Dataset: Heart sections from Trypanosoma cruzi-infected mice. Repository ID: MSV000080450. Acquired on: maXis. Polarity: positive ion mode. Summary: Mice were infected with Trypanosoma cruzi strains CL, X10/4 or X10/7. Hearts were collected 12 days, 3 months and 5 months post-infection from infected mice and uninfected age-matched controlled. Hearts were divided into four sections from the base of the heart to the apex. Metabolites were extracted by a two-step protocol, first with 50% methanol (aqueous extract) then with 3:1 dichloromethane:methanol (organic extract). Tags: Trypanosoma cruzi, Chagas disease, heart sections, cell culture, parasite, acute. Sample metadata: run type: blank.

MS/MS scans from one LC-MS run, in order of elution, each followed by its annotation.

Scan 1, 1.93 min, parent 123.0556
78.0336:13% C5H4N+ (CH3NO lost); 80.0494:67% C5H6N+ (HNCO lost); 96.0438:10% C5H6NO+ (HCN lost); 105.0441:3%; 123.0557:100% C6H7N2O+ (precursor)
Assignment: Best structure, with high confidence: Nicotinamide, NC(=O)c1cccnc1 (C6H6N2O, [M+H]+). Likely class: Pyridines and derivatives.
Structure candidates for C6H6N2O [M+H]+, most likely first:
- 0.91 Nicotinamide, NC(=O)c1cccnc1
- 0.09 none of these

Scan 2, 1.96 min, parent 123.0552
78.0331:9% C5H4N+ (CH3NO lost); 80.0496:79% C5H6N+ (HNCO lost); 96.0440:11% C5H6NO+ (HCN lost); 106.0281:4% C6H4NO+ (NH3 lost); 123.0549:100% C6H7N2O+ (precursor)
Assignment: Best structure, with high confidence: Nicotinamide, NC(=O)c1cccnc1 (C6H6N2O, [M+H]+). Likely class: Pyridines and derivatives.
Structure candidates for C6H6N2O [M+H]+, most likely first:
- 0.90 Nicotinamide, NC(=O)c1cccnc1
- 0.10 none of these

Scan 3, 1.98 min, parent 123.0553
78.0331:14% C5H4N+ (CH3NO lost); 80.0496:76% C5H6N+ (HNCO lost); 96.0449:10% C5H6NO+ (HCN lost); 106.0296:3%; 123.0552:100% C6H7N2O+ (precursor)
Assignment: Best structure, with high confidence: Nicotinamide, NC(=O)c1cccnc1 (C6H6N2O, [M+H]+). Likely class: Pyridines and derivatives.
Structure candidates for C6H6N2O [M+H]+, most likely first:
- 0.91 Nicotinamide, NC(=O)c1cccnc1
- 0.09 none of these

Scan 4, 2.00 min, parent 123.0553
78.0324:8% C5H4N+ (CH3NO lost); 80.0494:73% C5H6N+ (HNCO lost); 96.0441:14% C5H6NO+ (HCN lost); 106.0302:4% C6H4NO+ (NH3 lost); 123.0554:100% C6H7N2O+ (precursor)
Assignment: Best structure, with high confidence: Nicotinamide, NC(=O)c1cccnc1 (C6H6N2O, [M+H]+). Likely class: Pyridines and derivatives.
Structure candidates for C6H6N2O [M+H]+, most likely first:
- 0.91 Nicotinamide, NC(=O)c1cccnc1
- 0.09 none of these

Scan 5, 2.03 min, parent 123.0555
78.0336:13% C5H4N+ (CH3NO lost); 79.0361:2%; 80.0495:65% C5H6N+ (HNCO lost); 96.0439:10% C5H6NO+ (HCN lost); 106.0303:6% C6H4NO+ (NH3 lost); 123.0554:100% C6H7N2O+ (precursor)
Assignment: Best structure, with high confidence: Nicotinamide, NC(=O)c1cccnc1 (C6H6N2O, [M+H]+). Likely class: Pyridines and derivatives.
Structure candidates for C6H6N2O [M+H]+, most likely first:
- 0.91 Nicotinamide, NC(=O)c1cccnc1
- 0.09 none of these

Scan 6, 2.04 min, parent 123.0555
78.0346:15% C5H4N+ (CH3NO lost); 80.0492:62% C5H6N+ (HNCO lost); 96.0450:8% C5H6NO+ (HCN lost); 106.0291:3% C6H4NO+ (NH3 lost); 123.0552:100% C6H7N2O+ (precursor)
Assignment: Best structure, with high confidence: Nicotinamide, NC(=O)c1cccnc1 (C6H6N2O, [M+H]+). Likely class: Pyridines and derivatives.
Structure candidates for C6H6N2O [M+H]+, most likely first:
- 0.90 Nicotinamide, NC(=O)c1cccnc1
- 0.10 none of these

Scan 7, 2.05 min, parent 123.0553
78.0339:15% C5H4N+ (CH3NO lost); 79.0420:4%; 80.0497:79% C5H6N+ (HNCO lost); 96.0442:24% C5H6NO+ (HCN lost); 106.0284:4% C6H4NO+ (NH3 lost); 123.0556:100% C6H7N2O+ (precursor)
Assignment: Best structure, with high confidence: Nicotinamide, NC(=O)c1cccnc1 (C6H6N2O, [M+H]+). Likely class: Pyridines and derivatives.
Structure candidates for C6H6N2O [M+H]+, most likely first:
- 0.90 Nicotinamide, NC(=O)c1cccnc1
- 0.10 none of these

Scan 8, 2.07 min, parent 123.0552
78.0335:11% C5H4N+ (CH3NO lost); 80.0495:66% C5H6N+ (HNCO lost); 96.0443:9% C5H6NO+ (HCN lost); 106.0278:3% C6H4NO+ (NH3 lost); 123.0555:100% C6H7N2O+ (precursor)
Assignment: Composition C6H7N2O+; not identified further. Likely class: Pyridines and derivatives.

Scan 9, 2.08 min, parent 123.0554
78.0343:16% C5H4N+ (CH3NO lost); 80.0498:73% C5H6N+ (HNCO lost); 81.0514:3%; 96.0446:17% C5H6NO+ (HCN lost); 123.0553:100% C6H7N2O+ (precursor)
Assignment: Best structure, with high confidence: Nicotinamide, NC(=O)c1cccnc1 (C6H6N2O, [M+H]+). Likely class: Pyridines and derivatives.
Structure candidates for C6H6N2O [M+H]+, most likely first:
- 0.91 Nicotinamide, NC(=O)c1cccnc1
- 0.09 none of these

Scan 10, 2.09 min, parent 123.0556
78.0340:13% C5H4N+ (CH3NO lost); 79.0415:2%; 80.0493:60% C5H6N+ (HNCO lost); 81.0554:2%; 96.0450:16% C5H6NO+ (HCN lost); 105.0457:2%; 106.0286:6% C6H4NO+ (NH3 lost); 123.0556:100% C6H7N2O+ (precursor)
Assignment: Composition C6H7N2O+; not identified further. Likely class: Pyridines and derivatives.

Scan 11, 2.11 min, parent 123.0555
78.0339:19% C5H4N+ (CH3NO lost); 80.0492:77% C5H6N+ (HNCO lost); 81.0515:2%; 96.0448:19% C5H6NO+ (HCN lost); 106.0296:5% C6H4NO+ (NH3 lost); 123.0552:100% C6H7N2O+ (precursor)
Assignment: Composition C6H7N2O+; not identified further. Likely class: Pyridines and derivatives.

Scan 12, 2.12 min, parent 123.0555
78.0341:11% C5H4N+ (CH3NO lost); 80.0497:67% C5H6N+ (HNCO lost); 81.0553:2%; 96.0441:11% C5H6NO+ (HCN lost); 105.0440:2%; 123.0557:100% C6H7N2O+ (precursor)
Assignment: Composition C6H7N2O+; not identified further. Likely class: Pyridines and derivatives.

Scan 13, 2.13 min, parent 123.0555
78.0339:14% C5H4N+ (CH3NO lost); 80.0496:73% C5H6N+ (HNCO lost); 96.0450:10% C5H6NO+ (HCN lost); 106.0284:6% C6H4NO+ (NH3 lost); 123.0550:100% C6H7N2O+ (precursor)
Assignment: Best structure, with high confidence: Nicotinamide, NC(=O)c1cccnc1 (C6H6N2O, [M+H]+). Likely class: Pyridines and derivatives.
Structure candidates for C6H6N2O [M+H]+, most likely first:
- 0.90 Nicotinamide, NC(=O)c1cccnc1
- 0.10 none of these

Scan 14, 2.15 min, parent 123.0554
78.0335:11% C5H4N+ (CH3NO lost); 80.0496:76% C5H6N+ (HNCO lost); 81.0526:3%; 96.0443:21% C5H6NO+ (HCN lost); 106.0279:4% C6H4NO+ (NH3 lost); 123.0556:100% C6H7N2O+ (precursor)
Assignment: Composition C6H7N2O+; not identified further. Likely class: Pyridines and derivatives.

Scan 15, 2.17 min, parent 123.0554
78.0343:16% C5H4N+ (CH3NO lost); 80.0495:67% C5H6N+ (HNCO lost); 81.0512:2%; 96.0433:15% C5H6NO+ (HCN lost); 106.0300:5% C6H4NO+ (NH3 lost); 123.0555:100% C6H7N2O+ (precursor)
Assignment: Composition C6H7N2O+; not identified further. Likely class: Pyridines and derivatives.

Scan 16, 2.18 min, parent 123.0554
78.0339:13% C5H4N+ (CH3NO lost); 80.0494:67% C5H6N+ (HNCO lost); 96.0452:14% C5H6NO+ (HCN lost); 106.0284:3% C6H4NO+ (NH3 lost); 123.0558:100% C6H7N2O+ (precursor)
Assignment: Composition C6H7N2O+; not identified further. Likely class: Pyridines and derivatives.

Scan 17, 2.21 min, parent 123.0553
78.0333:9% C5H4N+ (CH3NO lost); 80.0495:67% C5H6N+ (HNCO lost); 96.0441:16% C5H6NO+ (HCN lost); 123.0557:100% C6H7N2O+ (precursor)
Assignment: Best structure, with high confidence: Nicotinamide, NC(=O)c1cccnc1 (C6H6N2O, [M+H]+). Likely class: Pyridines and derivatives.
Structure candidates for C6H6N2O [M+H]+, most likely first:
- 0.90 Nicotinamide, NC(=O)c1cccnc1
- 0.10 none of these

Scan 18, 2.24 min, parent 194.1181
81.0338:8% C5H5O+; 86.9582:10%; 90.9476:18%; 91.0522:11%; 105.0468:9%; 105.0703:8% C8H9+ (C3H7NO2 lost); 107.0480:49% C7H7O+ (C4H9NO lost); 108.9599:9%; 135.0440:100% C8H7O2+ (C3H9N lost); 142.0152:9%; 153.0122:10%; 164.9844:20%; 169.9884:9%; 194.1164:26% C11H16NO2+ (precursor)
Assignment: Composition C11H16NO2+; not identified further.

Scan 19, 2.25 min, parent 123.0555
78.0340:11% C5H4N+ (CH3NO lost); 80.0493:83% C5H6N+ (HNCO lost); 96.0452:14% C5H6NO+ (HCN lost); 106.0273:3% C6H4NO+ (NH3 lost); 123.0556:100% C6H7N2O+ (precursor)
Assignment: Best structure, with high confidence: Nicotinamide, NC(=O)c1cccnc1 (C6H6N2O, [M+H]+). Likely class: Pyridines and derivatives.
Structure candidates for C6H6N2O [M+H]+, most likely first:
- 0.91 Nicotinamide, NC(=O)c1cccnc1
- 0.09 none of these

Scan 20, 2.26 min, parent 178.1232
79.0530:7% C6H7+ (C5H9NO lost); 84.9588:5%; 90.9727:8%; 91.0549:100% C7H7+ (C4H9NO lost); 92.0577:6%; 93.0451:5%; 105.0701:5% C8H9+ (C3H7NO lost); 115.9567:5%; 119.0496:25% C8H7O+ (C3H9N lost); 125.0208:7%; 133.1061:5%; 137.0605:8%; 161.0951:4% C11H13O+ (NH3 lost); 178.1216:44% C11H16NO+ (precursor)
Assignment: Composition C11H16NO+; not identified further.
Structure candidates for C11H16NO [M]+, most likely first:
- 0.34 (2-formylphenyl)methyl-trimethylazanium, C[N+](C)(C)Cc1ccccc1C=O
- 0.25 (4-formylphenyl)methyl-trimethylazanium, C[N+](C)(C)Cc1ccc(C=O)cc1
- 0.05 trimethyl-(2-oxo-1-phenylethyl)azanium, C[N+](C)(C)C(C=O)c1ccccc1
- 0.05 trimethyl(phenacyl)azanium, C[N+](C)(C)CC(=O)c1ccccc1
- 0.31 none of these

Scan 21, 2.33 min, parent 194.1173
91.0561:14%; 94.9453:7%; 95.0453:10%; 99.0029:10%; 105.0428:15%; 107.0470:23%; 116.9708:10%; 131.9731:7%; 134.9733:7%; 135.0434:100% C8H7O2+ (C3H9N lost); 151.0376:7%; 166.9454:8%; 176.9365:8%; 194.1151:8%
Assignment: Composition C11H16NO2+; not identified further.

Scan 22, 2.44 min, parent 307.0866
81.0450:19% C4H5N2+; 96.0663:53%; 108.0474:16% C3H10NOS+; 120.0439:47% C7H6NO+; 122.0730:17%; 123.0788:48%; 124.0869:100% C6H10N3+; 148.0518:20%; 182.0603:32%; 204.0435:24% C6H10N3O3S+; 238.0907:21%; 241.1112:20%; 282.0763:18%; 307.0869:64% C13H15N4O3S+ (precursor)
Assignment: Likely formula C13H14N4O3S ([M+H]+, ion C13H15N4O3S+). Likely class: Benzene and substituted derivatives.
Structure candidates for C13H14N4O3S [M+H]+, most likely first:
- 0.19 Cc1cc(C)nc(NS(=O)(=O)c2ccc(NC=O)cc2)n1
- 0.08 formylsulfamethin, Cc1cc(NS(=O)(=O)c2ccc(NC=O)cc2)nc(C)n1
- 0.73 none of these

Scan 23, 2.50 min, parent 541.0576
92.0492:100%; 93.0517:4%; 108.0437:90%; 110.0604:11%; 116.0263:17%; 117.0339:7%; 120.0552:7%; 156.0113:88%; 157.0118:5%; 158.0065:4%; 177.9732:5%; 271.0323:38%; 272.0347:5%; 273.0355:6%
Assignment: No annotation.

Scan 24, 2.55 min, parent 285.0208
80.0495:15% C5H6N+; 92.0495:100% C6H6N+ (piece *c1ccc(N)cc1); 93.0527:6%; 108.0442:87% C6H6NO+; 109.0473:4%; 110.0598:15% C6H8NO+; 120.0551:3% C6H6N3+; 130.0166:10% C4H5ClN3+ (piece *Nc1ccc(Cl)nn1); 156.0112:31% C6H6NO2S+ (piece *S(=O)(=O)c1ccc(N)cc1); 285.0201:10% C10H10ClN4O2S+ (precursor)
Assignment: C10H9ClN4O2S, seen as [M+H]+. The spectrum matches Sulfachloropyridazine, Nc1ccc(S(=O)(=O)Nc2ccc(Cl)nn2)cc1 (MSI level 2). Compound class: Benzenoids > Benzene and substituted derivatives.

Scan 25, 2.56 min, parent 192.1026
91.0544:7% C7H7+; 106.0672:7%; 107.0734:9%; 108.0794:20% C7H10N+ (C4H4O2 lost); 123.9610:7%; 134.0672:8%; 135.0433:14% C8H7O2+ (C3H7N lost); 141.9663:6%; 150.0900:35% C9H12NO+ (C2H2O lost); 181.0669:6%; 192.1008:100% C11H14NO2+ (precursor)
Assignment: Composition C11H14NO2+; not identified further.

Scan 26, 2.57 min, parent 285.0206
80.0498:10% C5H6N+; 92.0495:100% C6H6N+ (piece *c1ccc(N)cc1); 93.0528:5%; 108.0443:72% C6H6NO+; 110.0602:10% C6H8NO+; 120.0563:4% C6H6N3+; 130.0164:9% C4H5ClN3+ (piece *Nc1ccc(Cl)nn1); 156.0116:26% C6H6NO2S+ (piece *S(=O)(=O)c1ccc(N)cc1); 285.0215:9% C10H10ClN4O2S+ (precursor)
Assignment: Putatively Sulfachloropyridazine (C10H9ClN4O2S, [M+H]+): Nc1ccc(S(=O)(=O)Nc2ccc(Cl)nn2)cc1 No standard was run, so an isomer is possible. Compound class: Benzenoids > Benzene and substituted derivatives.

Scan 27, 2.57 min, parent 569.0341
80.0479:3%; 92.0493:91% C6H6N+; 108.0442:100% C6H6NO+; 110.0618:12% C6H8NO+; 120.0534:6%; 130.0163:12%; 156.0111:76%; 157.0140:12%; 158.0074:5%; 184.0711:4%; 285.0199:45%; 286.0234:9%; 287.0188:14%; 301.0729:4%
Assignment: Composition C20H19Cl2N8O4S2+; not identified further. Likely class: Benzene and substituted derivatives.
Structure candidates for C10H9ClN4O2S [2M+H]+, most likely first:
- 0.30 Sulfachloropyridazine, Nc1ccc(S(=O)(=O)Nc2ccc(Cl)nn2)cc1
- 0.12 Sulfaclozine, Nc1ccc(S(=O)(=O)Nc2cncc(Cl)n2)cc1
- 0.58 none of these

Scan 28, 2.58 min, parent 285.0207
80.0499:11% C5H6N+; 92.0497:100% C6H6N+ (piece *c1ccc(N)cc1); 93.0522:5%; 108.0446:72% C6H6NO+; 109.0464:4%; 110.0596:11% C6H8NO+; 120.0534:3%; 130.0161:10% C4H5ClN3+ (piece *Nc1ccc(Cl)nn1); 132.0145:3%; 156.0122:27% C6H6NO2S+ (piece *S(=O)(=O)c1ccc(N)cc1); 285.0219:11% C10H10ClN4O2S+ (precursor)
Assignment: Neutral formula C10H9ClN4O2S ([M+H]+); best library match Sulfachloropyridazine, SMILES Nc1ccc(S(=O)(=O)Nc2ccc(Cl)nn2)cc1. (Benzenoids > Benzene and substituted derivatives)

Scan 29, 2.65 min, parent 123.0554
78.0336:20% C5H4N+ (CH3NO lost); 80.0497:75% C5H6N+ (HNCO lost); 81.0536:4%; 96.0456:7% C5H6NO+ (HCN lost); 123.0554:100% C6H7N2O+ (precursor)
Assignment: Composition C6H7N2O+; not identified further. Likely class: Pyridines and derivatives.

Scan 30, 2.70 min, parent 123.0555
78.0327:12% C5H4N+ (CH3NO lost); 80.0495:72% C5H6N+ (HNCO lost); 96.0431:14% C5H6NO+ (HCN lost); 123.0555:100% C6H7N2O+ (precursor)
Assignment: Best structure, with high confidence: Nicotinamide, NC(=O)c1cccnc1 (C6H6N2O, [M+H]+). Likely class: Pyridines and derivatives.
Structure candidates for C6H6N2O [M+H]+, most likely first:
- 0.90 Nicotinamide, NC(=O)c1cccnc1
- 0.10 none of these

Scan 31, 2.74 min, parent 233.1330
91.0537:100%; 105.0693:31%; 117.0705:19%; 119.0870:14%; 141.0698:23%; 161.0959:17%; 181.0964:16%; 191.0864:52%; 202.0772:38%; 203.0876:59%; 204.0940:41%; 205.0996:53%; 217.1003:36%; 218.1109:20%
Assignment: No annotation.

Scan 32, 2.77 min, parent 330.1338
158.0952:4%; 184.0736:5%; 185.0837:9%; 200.1071:12% C13H14NO+; 228.1009:8% C14H14NO2+; 241.0723:4%; 284.0920:100% C16H14NO4+ (C2H6O lost); 285.0952:10%; 302.1013:4% C16H16NO5+ (C2H4 lost)
Assignment: Likely formula C18H19NO5 ([M+H]+, ion C18H20NO5+).
Structure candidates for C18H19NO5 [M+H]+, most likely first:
- 0.04 CCOC(=O)c1cn2c(cc1=O)-c1cc(OC)c(O)cc1CC2C
- 0.04 CCOC(=O)c1cn2c(cc1=O)-c1cc(C)c(O)cc1OCC2C
- 0.04 CCOC(=O)c1cn2c(cc1=O)-c1cc(O)c(OC)cc1CC2C
- 0.88 none of these

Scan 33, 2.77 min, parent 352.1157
120.0775:9% C6H11NNa+; 123.0579:11%; 131.0859:14% C10H11+; 163.0752:8% C10H11O2+; 184.1200:10%; 190.1591:10%; 212.0724:21% C13H10NO2+; 240.0832:11%; 240.1109:16%; 247.0103:8%; 269.1848:9%; 312.1228:20%; 334.1041:50% C18H17NNaO4+ (H2O lost); 352.1150:100% C18H19NNaO5+ (precursor)
Assignment: Likely formula C18H19NO5 ([M+Na]+, ion C18H19NNaO5+). Another ion of the same compound would help confirm this.
